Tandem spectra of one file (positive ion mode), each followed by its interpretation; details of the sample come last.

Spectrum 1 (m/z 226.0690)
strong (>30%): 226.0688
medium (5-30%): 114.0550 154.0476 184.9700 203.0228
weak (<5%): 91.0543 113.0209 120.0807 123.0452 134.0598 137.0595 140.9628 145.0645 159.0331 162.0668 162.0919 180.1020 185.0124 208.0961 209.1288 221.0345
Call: C8H13NNaO5+; most likely C8H13NO5 as [M+Na]+. No structure assigned. Class: Carboxylic acids and derivatives. Another ion of the same compound would help confirm this. Estimated probability 0.91. RT 0.8 min.
Peak formulas, by exact mass: 226.0688 precursor; 154.0476 C5H9NNaO3+ (loss of C3H4O2); 137.0595 C8H9O2+ (loss of H4NNaO3); 134.0598 C8H8NO+ (loss of H5NaO4); 114.0550 C5H8NO2+; 113.0209 C3H6NaO3+; 91.0543 C7H7+

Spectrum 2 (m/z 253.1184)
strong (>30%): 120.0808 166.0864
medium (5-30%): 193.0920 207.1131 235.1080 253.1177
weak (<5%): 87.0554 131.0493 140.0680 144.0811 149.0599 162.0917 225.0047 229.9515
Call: Tentative: Ser-phe (C12H16N2O4, [M+H]+), NC(CO)C(=O)NC(Cc1ccccc1)C(=O)O, or a close isomer. Belongs to Organic acids and derivatives > Carboxylic acids and derivatives. RT 0.9 min.
Peak formulas, by exact mass: 253.1177 precursor; 235.1080 C12H15N2O3+ (loss of H2O); 207.1131 C11H15N2O2+ (loss of CH2O2); 166.0864 C9H12NO2+ (loss of C3H5NO2); 162.0917 C10H12NO+ (loss of C2H5NO3); 149.0599 C9H9O2+; 144.0811 C10H10N+; 131.0493 C9H7O+; 120.0808 C8H10N+; 87.0554 C3H7N2O+

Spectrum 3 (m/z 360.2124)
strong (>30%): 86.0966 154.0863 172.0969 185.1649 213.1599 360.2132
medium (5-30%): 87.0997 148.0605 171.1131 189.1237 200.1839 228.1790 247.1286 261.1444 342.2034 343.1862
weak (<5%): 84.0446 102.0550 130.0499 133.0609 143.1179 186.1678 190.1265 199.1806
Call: Ion formula C16H30N3O6+; adduct and structure open. Estimated probability 1.00. RT 0.8 min.
Peak formulas, by exact mass: 360.2132 precursor; 343.1862 C16H27N2O6+ (loss of NH3); 342.2034 C16H28N3O5+ (loss of H2O); 261.1444 C11H21N2O5+ (loss of C5H9NO); 247.1286 C10H19N2O5+; 213.1599 C11H21N2O2+; 199.1806 C11H23N2O+; 189.1237 C8H17N2O3+; 185.1649 C10H21N2O+; 172.0969 C8H14NO3+; 171.1131 C8H15N2O2+; 154.0863 C8H12NO2+; 148.0605 C5H10NO4+; 133.0609 C4H9N2O3+; 86.0966 C5H12N+

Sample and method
Organism: Amycolatopsis
Acquired on: Q-Exactive
Study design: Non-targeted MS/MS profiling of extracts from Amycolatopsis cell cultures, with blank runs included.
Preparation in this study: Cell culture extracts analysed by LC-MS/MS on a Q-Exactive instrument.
Run details: material: cell culture extract; method: Q-Exactive LC-MS/MS
Title: Amycolatopsis Extracts
Keywords: Amycolatopsis, LC-MS/MS, extracts
